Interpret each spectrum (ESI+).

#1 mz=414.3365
55.0545  10 "C4H7+" | 67.0543  24 "C5H7+" | 69.0699  10 "C5H9+" | 71.0855  37 "C5H11+" | 79.0542  35 "C6H7+" | 81.0698  23 "C6H9+" | 86.0964  11 "C5H12N+" | 88.1120  100 "C5H14N+" | 91.0542  48 "C7H7+" | 93.0699  28 "C7H9+" | 95.0854  11 "C7H11+" | 105.0699  32 "C8H9+" | 107.0856  11 "C8H11+" | 117.0698  21 "C9H9+" | 119.0856  16 "C9H11+" | 121.1013  10 "C9H13+" | 129.0697  15 "C10H9+" | 131.0856  23 "C10H11+" | 133.1013  10 "C10H13+" | 143.0855  14 "C11H11+" | 145.1011  13 "C11H13+" | 147.1169  6 "C11H15+" | 156.1379  9 "C9H18NO+" | 157.1011  10 "C12H13+" | 159.1167  9 "C12H15+" | 169.1012  6 "C13H13+" | 171.1162  11 "C13H15+" | 414.3361  21 "C27H44NO2+ precursor"
Result: Ion C27H44NO2+, likely [M+H]+ of C27H43NO2; structure open. RT = 460 s

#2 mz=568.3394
60.0809  17 "C3H10N+" | 71.0730  7 | 86.0964  55 "C5H12N+" | 98.9841  4 | 104.1069  100 "C5H14NO+" | 124.9998  27 "C2H6O4P+" | 184.0732  99 "C5H15NO4P+" | 550.3307  7 "C30H49NO6P+ (loss of H2O)" | 568.3394  25 "C30H51NO7P+ precursor"
Result: Lipid: LPC 22:6 (C30H50NO7P, [M+H]+). RT = 429 s

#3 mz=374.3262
55.0545  20 "C4H7+" | 57.0701  20 "C4H9+" | 67.0544  23 "C5H7+" | 72.0808  17 "C4H10N+" | 74.0961  10 "C4H12N+" | 79.0542  17 "C6H7+" | 81.0697  36 "C6H9+" | 86.0602  11 "C4H8NO+" | 91.0542  15 "C7H7+" | 93.0698  33 "C7H9+" | 95.0856  34 "C7H11+" | 105.0697  16 "C8H9+" | 107.0856  19 "C8H11+" | 119.0854  12 "C9H11+" | 121.1017  12 "C9H13+" | 122.0728  12 "C8H10O+•" | 135.0804  15 "C9H11O+" | 150.0680  50 | 151.0753  100 "C9H11O2+" | 152.0826  27 "C9H12O2+•" | 177.0908  10 | 189.0908  64 | 191.1072  47 | 203.1071  21 | 206.1300  17 | 250.2532  10 | 356.2349  19 | 356.3139  10
Result: Formula only (level 4): ion C21H44NO4+; adduct uncertain. RT = 437 s

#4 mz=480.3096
55.0545  14 "C4H7+" | 57.0337  7 "C3H5O+" | 57.0702  10 "C4H9+" | 60.0809  10 "C3H10N+" | 62.0602  29 "C2H8NO+" | 67.0543  12 "C5H7+" | 69.0699  21 "C5H9+" | 70.0651  6 "C4H8N+" | 71.0730  5 | 79.0542  5 "C6H7+" | 81.0698  12 "C6H9+" | 83.0855  15 "C6H11+" | 86.0964  47 "C5H12N+" | 95.0854  12 "C7H11+" | 97.1013  9 "C7H13+" | 98.9843  11 "H4O4P+" | 104.1069  55 "C5H14NO+" | 105.0699  4 "C8H9+" | 109.1014  6 "C8H13+" | 121.1012  5 "C9H13+" | 124.9998  37 "C2H6O4P+" | 126.0221  6 | 155.0105  7 "C3H8O5P+" | 181.0260  8 "C5H10O5P+" | 184.0733  20 "C5H15NO4P+" | 240.0994  4 "C8H19NO5P+" | 308.2952  12 "C20H38NO+" | 339.2888  100 "C21H39O3+"
Result: Composition C23H47NO7P+; not identified further. Likely class: Glycerophospholipids. RT = 456 s

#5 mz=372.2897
55.0544  9 "C4H7+" | 67.0542  24 "C5H7+" | 70.0650  7 "C4H8N+" | 72.0443  100 "C3H6NO+" | 72.0807  12 "C4H10N+" | 79.0541  35 "C6H7+" | 81.0699  19 "C6H9+" | 91.0542  48 "C7H7+" | 93.0698  27 "C7H9+" | 105.0698  44 "C8H9+" | 107.0855  9 "C8H11+" | 114.0914  11 "C6H12NO+" | 117.0696  14 "C9H9+" | 119.0860  17 "C9H11+" | 121.1009  6 "C9H13+" | 128.1071  8 "C7H14NO+" | 129.0696  13 "C10H9+" | 131.0856  21 "C10H11+" | 133.1015  8 "C10H13+" | 143.0855  8 "C11H11+" | 145.1013  12 "C11H13+" | 147.1165  9 "C11H15+" | 155.0853  6 "C12H11+" | 157.1012  8 "C12H13+" | 159.1167  9 "C12H15+" | 171.1162  8 "C13H15+" | 312.3253  6 | 372.2895  32 "C24H38NO2+ precursor"
Result: Composition C24H38NO2+; not identified further. RT = 436 s

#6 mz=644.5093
55.0545  32 "C4H7+" | 67.0542  92 "C5H7+" | 69.0697  22 "C5H9+" | 71.0490  19 "C4H7O+" | 79.0541  54 "C6H7+" | 81.0698  84 "C6H9+" | 83.0853  20 "C6H11+" | 91.0543  25 "C7H7+" | 93.0698  71 "C7H9+" | 95.0854  63 "C7H11+" | 97.1011  27 "C7H13+" | 105.0697  21 "C8H9+" | 107.0855  57 "C8H11+" | 109.1011  49 "C8H13+" | 119.0854  18 "C9H11+" | 121.1011  63 "C9H13+" | 125.0961  16 "C8H13O+" | 133.1012  19 "C10H13+" | 135.1167  60 "C10H15+" | 145.1010  17 "C11H13+" | 147.1169  17 "C11H15+" | 149.1323  23 "C11H17+" | 259.2051  25 "C18H27O+" | 277.2156  100 "C18H29O2+" | 279.2317  18 "C18H31O2+" | 295.2263  57 "C18H31O3+" | 313.2375  44 "C18H33O4+" | 609.4724  16 "C36H65O7+ (loss of H2O + NH3)"
Result: Ion C36H70NO8+, likely [M+NH4]+ of C36H66O8; structure open. RT = 442 s

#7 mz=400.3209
55.0544  15 "C4H7+" | 57.0701  67 "C4H9+" | 67.0543  33 "C5H7+" | 69.0700  13 "C5H9+" | 72.0806  22 "C4H10N+" | 74.0963  100 "C4H12N+" | 79.0542  42 "C6H7+" | 81.0698  31 "C6H9+" | 85.0284  18 "C4H5O2+" | 91.0542  54 "C7H7+" | 93.0699  32 "C7H9+" | 95.0856  25 "C7H11+" | 105.0699  81 "C8H9+" | 107.0855  22 "C8H11+" | 117.0698  24 "C9H9+" | 119.0856  24 "C9H11+" | 121.1012  12 "C9H13+" | 122.0964  25 "C8H12N+" | 129.0698  17 "C10H9+" | 131.0855  22 "C10H11+" | 133.1012  12 "C10H13+" | 143.0854  17 "C11H11+" | 145.1009  22 "C11H13+" | 147.1169  10 "C11H15+" | 157.1011  15 "C12H13+" | 159.1164  10 "C12H15+" | 171.1166  12 "C13H15+" | 400.3219  34 "C26H42NO2+ precursor"
Result: Ion formula probably C26H42NO2+. RT = 448 s

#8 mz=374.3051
55.0545  18 "C4H7+" | 67.0543  35 "C5H7+" | 69.0699  11 "C5H9+" | 72.0444  100 "C3H6NO+" | 72.0807  27 "C4H10N+" | 79.0543  31 "C6H7+" | 81.0699  34 "C6H9+" | 91.0543  48 "C7H7+" | 93.0696  30 "C7H9+" | 95.0855  29 "C7H11+" | 105.0700  36 "C8H9+" | 107.0854  19 "C8H11+" | 109.1018  14 "C8H13+" | 114.0914  14 "C6H12NO+" | 117.0698  20 "C9H9+" | 119.0855  21 "C9H11+" | 121.1011  14 "C9H13+" | 128.1068  11 "C7H14NO+" | 131.0856  28 "C10H11+" | 133.1009  11 "C10H13+" | 135.1168  13 "C10H15+" | 145.1010  16 "C11H13+" | 150.0672  13 "C9H10O2+•" | 151.0756  36 "C9H11O2+" | 159.1170  12 "C12H15+" | 189.0906  14 "C12H13O2+" | 191.1066  11 "C12H15O2+" | 374.3027  13 "C24H40NO2+ precursor"
Result: Ion formula probably C24H40NO2+. RT = 443 s

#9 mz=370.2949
55.0544  20 "C4H7+" | 57.0701  5 "C4H9+" | 67.0543  17 "C5H7+" | 69.0698  6 "C5H9+" | 70.0651  21 "C4H8N+" | 72.0807  100 "C4H10N+" | 79.0542  23 "C6H7+" | 81.0698  20 "C6H9+" | 83.0855  5 "C6H11+" | 90.0552  8 "C3H8NO2+" | 91.0542  21 "C7H7+" | 93.0697  11 "C7H9+" | 95.0853  14 "C7H11+" | 98.0602  38 "C5H8NO+" | 105.0697  22 "C8H9+" | 107.0855  9 "C8H11+" | 109.1009  5 "C8H13+" | 117.0697  11 "C9H9+" | 119.0854  12 "C9H11+" | 129.0696  6 "C10H9+" | 131.0854  14 "C10H11+" | 133.1008  8 "C10H13+" | 145.1012  11 "C11H13+" | 147.1167  6 "C11H15+" | 157.1020  5 "C12H13+" | 159.1174  8 "C12H15+" | 324.2883  9 "C20H38NO2+ (loss of CH2O2)" | 354.2982  9
Result: Composition C21H40NO4+; not identified further. RT = 427 s

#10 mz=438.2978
55.0544  10 | 56.0497  8 | 57.0701  6 | 58.0653  8 | 67.0542  8 | 69.0699  12 | 70.0650  5 | 81.0699  7 "C6H9+" | 83.0854  9 "C6H11+" | 84.0808  28 "C5H10N+" | 86.0963  4 | 93.0700  3 | 95.0855  6 "C7H11+" | 97.1014  7 "C7H13+" | 98.9842  12 "H4O4P+" | 105.0695  4 | 109.1013  6 | 129.1029  3 | 155.0103  9 "C3H8O5P+" | 165.0907  3 | 266.2840  100 "C18H36N+" | 284.2946  49 "C18H38NO+" | 364.2614  7 "C18H39NO4P+ (loss of C3H6O2)" | 403.4182  3 | 420.2854  32 "C21H43NO5P+ (loss of H2O)" | 438.2976  66 "C21H45NO6P+ precursor"
Result: Level 3: C21H44NO6P | [M+H]+ | LPE O-16:1 or isomer. RT = 455 s

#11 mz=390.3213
55.0545  25 "C4H7+" | 57.0701  16 "C4H9+" | 58.0653  7 | 67.0543  19 "C5H7+" | 69.0699  34 "C5H9+" | 71.0856  13 "C5H11+" | 79.0542  7 "C6H7+" | 81.0699  30 "C6H9+" | 83.0854  21 "C6H11+" | 85.1011  32 "C6H13+" | 86.0597  15 | 91.0539  8 "C7H7+" | 93.0698  10 "C7H9+" | 95.0854  35 "C7H11+" | 97.1012  24 "C7H13+" | 99.0805  8 "C6H11O+" | 105.0697  23 "C8H9+" | 109.1011  14 "C8H13+" | 111.1169  8 "C8H15+" | 113.0960  23 "C7H13O+" | 121.1010  10 "C9H13+" | 123.1166  7 "C9H15+" | 132.0650  9 | 133.1010  9 "C10H13+" | 135.1169  7 "C10H15+" | 299.2566  36 "C18H35O3+ (loss of C3H9NO2)" | 355.2839  100 "C21H39O4+ (loss of H2O + NH3)" | 390.3190  15 "C21H44NO5+ precursor"
Result: Composition C21H44NO5+; not identified further. RT = 450 s

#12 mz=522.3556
60.0810  15 "C3H10N+" | 71.0729  6 | 86.0964  50 "C5H12N+" | 98.9840  3 | 104.1070  100 "C5H14NO+" | 124.9998  26 "C2H6O4P+" | 184.0733  95 "C5H15NO4P+" | 504.3439  9 "C26H51NO6P+ (loss of H2O)" | 522.3548  38 "C26H53NO7P+ precursor"
Result: Fragments are those of a lysophosphatidylcholine. Mass fits LPC 18:1, C26H52NO7P, as [M+H]+. RT = 459 s

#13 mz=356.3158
55.0545  25 "C4H7+" | 57.0337  51 "C3H5O+" | 57.0701  11 "C4H9+" | 67.0543  72 "C5H7+" | 69.0699  34 "C5H9+" | 71.0855  9 "C5H11+" | 75.0440  35 "C3H7O2+" | 79.0543  23 "C6H7+" | 81.0699  87 "C6H9+" | 83.0854  35 "C6H11+" | 93.0698  27 "C7H9+" | 95.0855  100 "C7H11+" | 97.1013  26 "C7H13+" | 103.0388  5 "C4H7O3+" | 107.0856  18 "C8H11+" | 109.1012  53 "C8H13+" | 111.1168  8 "C8H15+" | 121.1012  38 "C9H13+" | 123.1166  18 "C9H15+" | 135.1169  38 "C10H15+" | 137.1326  9 "C10H17+" | 149.1332  15 "C11H17+" | 151.1477  16 "C11H19+" | 163.1485  6 "C12H19+" | 165.1639  10 "C12H21+" | 247.2415  28 "C18H31+" | 265.2523  5 "C18H33O+ (loss of C3H9NO2)" | 339.2892  35 "C21H39O3+ (loss of NH3)"
Result: Ion C21H42NO3+, likely [M+NH4]+ of C21H38O3; structure open. RT = 459 s

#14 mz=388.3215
55.0544  13 "C4H7+" | 62.0601  21 | 67.0542  32 "C5H7+" | 69.0700  14 "C5H9+" | 71.0855  37 "C5H11+" | 79.0541  35 "C6H7+" | 81.0699  27 "C6H9+" | 86.0599  9 "C4H8NO+" | 86.0963  13 "C5H12N+" | 88.1120  100 "C5H14N+" | 91.0541  53 "C7H7+" | 93.0699  31 "C7H9+" | 95.0854  18 "C7H11+" | 105.0697  45 "C8H9+" | 107.0854  16 "C8H11+" | 109.1008  7 "C8H13+" | 117.0698  23 "C9H9+" | 119.0854  19 "C9H11+" | 121.1012  13 "C9H13+" | 129.0694  11 "C10H9+" | 131.0854  28 "C10H11+" | 133.1012  15 "C10H13+" | 143.0857  10 "C11H11+" | 145.1013  19 "C11H13+" | 159.1164  13 "C12H15+" | 163.1115  7 "C11H15O+" | 171.1166  9 "C13H15+" | 388.3193  26 "C25H42NO2+ precursor"
Result: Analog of *NCCCCC with * = one 20:5 acyl chain; mass difference +15.9949, +O. 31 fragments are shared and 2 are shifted. So [M+H]+ of C25H41NO2. Likely change: an extra oxygen (hydroxylated or oxidized form). Treat the relationship as a lead only. RT = 445 s

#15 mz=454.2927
55.0544  8 "C4H7+" | 57.0337  10 "C3H5O+" | 57.0701  31 "C4H9+" | 67.0542  9 "C5H7+" | 69.0699  10 "C5H9+" | 70.0652  7 "C4H8N+" | 71.0855  20 "C5H11+" | 81.0699  13 "C6H9+" | 83.0854  10 "C6H11+" | 85.0283  20 "C4H5O2+" | 85.1012  9 "C6H13+" | 93.0699  4 | 95.0855  12 "C7H11+" | 98.9841  17 "H4O4P+" | 109.1010  8 "C8H13+" | 155.0104  9 "C3H8O5P+" | 265.2523  5 "C18H33O+" | 282.2784  5 "C18H36NO+" | 313.2734  100 "C19H37O3+" | 339.2891  5
Result: Level 3: LPE 16:0 | C21H44NO7P | [M+H]+. RT = 439 s

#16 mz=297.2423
55.0545  25 "C4H7+" | 67.0543  85 "C5H7+" | 69.0699  42 "C5H9+" | 71.0491  9 "C4H7O+" | 79.0542  22 "C6H7+" | 81.0698  100 "C6H9+" | 83.0854  20 "C6H11+" | 91.0541  8 "C7H7+" | 93.0698  32 "C7H9+" | 95.0855  97 "C7H11+" | 97.0649  11 "C6H9O+" | 97.1009  12 "C7H13+" | 105.0697  11 "C8H9+" | 107.0855  22 "C8H11+" | 109.1011  51 "C8H13+" | 119.0856  8 "C9H11+" | 121.1012  24 "C9H13+" | 123.1165  20 "C9H15+" | 133.1011  11 "C10H13+" | 135.1167  14 "C10H15+" | 137.1325  12 "C10H17+" | 147.1169  13 "C11H15+" | 149.1327  8 "C11H17+" | 161.1320  12 "C12H17+" | 243.2107  9 "C18H27+ (loss of 3 H2O)" | 261.2206  26 "C18H29O+ (loss of 2 H2O)" | 279.2315  98 "C18H31O2+ (loss of H2O)" | 297.2422  46 "C18H33O3+ precursor"
Result: Composition C18H33O3+; not identified further. RT = 427 s

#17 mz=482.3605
60.0810  11 "C3H10N+" | 70.0651  3 | 71.0730  4 | 86.0964  31 "C5H12N+" | 98.9842  12 | 104.1069  100 "C5H14NO+" | 124.9998  14 "C2H6O4P+" | 155.0105  5 | 184.0731  15 "C5H15NO4P+" | 482.3599  27 "C24H53NO6P+ precursor"
Result: C24H52NO6P, seen as [M+H]+: LPC O-16:0. The spectrum gives chain length, not branching or attachment site. RT = 458 s

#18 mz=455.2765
55.0544  5 "C4H7+" | 57.0337  11 "C3H5O+" | 57.0701  7 "C4H9+" | 67.0543  5 "C5H7+" | 69.0699  9 "C5H9+" | 70.0651  3 | 71.0854  5 "C5H11+" | 81.0699  8 "C6H9+" | 83.0856  7 "C6H11+" | 93.0698  5 "C7H9+" | 95.0854  4 "C7H11+" | 97.1013  7 "C7H13+" | 98.9842  84 "H4O4P+" | 109.1010  5 "C8H13+" | 111.1169  5 "C8H15+" | 121.1011  3 | 155.0104  100 "C3H8O5P+" | 165.0909  11 "C10H13O2+" | 173.0207  15 "C3H10O6P+" | 229.0469  17 "C6H14O7P+"
Result: Composition C21H44O8P+; not identified further. RT = 427 s

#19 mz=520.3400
60.0810  16 "C3H10N+" | 67.0543  4 "C5H7+" | 71.0729  7 | 86.0964  53 "C5H12N+" | 98.9840  3 | 104.1070  100 "C5H14NO+" | 124.9998  30 "C2H6O4P+" | 184.0733  99 "C5H15NO4P+" | 502.3290  6 "C26H49NO6P+ (loss of H2O)" | 520.3394  31 "C26H51NO7P+ precursor"
Result: Lipid: LPC 18:2 (C26H50NO7P, [M+H]+). RT = 452 s

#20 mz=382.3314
55.0545  12 "C4H7+" | 57.0701  3 | 67.0542  14 "C5H7+" | 69.0700  13 "C5H9+" | 71.0855  57 "C5H11+" | 79.0541  11 "C6H7+" | 81.0697  14 "C6H9+" | 83.0853  8 "C6H11+" | 86.0963  8 "C5H12N+" | 88.1120  83 "C5H14N+" | 91.0541  6 "C7H7+" | 93.0698  14 "C7H9+" | 95.0854  12 "C7H11+" | 97.1012  5 "C7H13+" | 105.0696  3 | 107.0852  6 "C8H11+" | 119.0858  4 "C9H11+" | 121.1010  12 "C9H13+" | 135.1166  9 "C10H15+" | 159.1167  5 "C12H15+" | 252.2689  3 | 258.2207  9 | 264.2686  6 "C18H34N+" | 276.2321  46 | 346.3099  4 | 364.3204  100 "C23H42NO2+ (loss of H2O)" | 382.3327  8 "C23H44NO3+ precursor"
Result: Ion C23H44NO3+, likely [M+H]+ of C23H43NO3; structure open. RT = 456 s

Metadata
Organism: Mus musculus
Mass spectrometer: Q Exactive
Study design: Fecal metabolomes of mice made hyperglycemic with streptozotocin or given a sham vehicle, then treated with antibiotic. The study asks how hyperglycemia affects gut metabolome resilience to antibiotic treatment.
Material: feces
Strain: C57BL/6J
Method: Q Exactive
Data set: Hyperglycemic Gut Antibiotic Resilience
Tags: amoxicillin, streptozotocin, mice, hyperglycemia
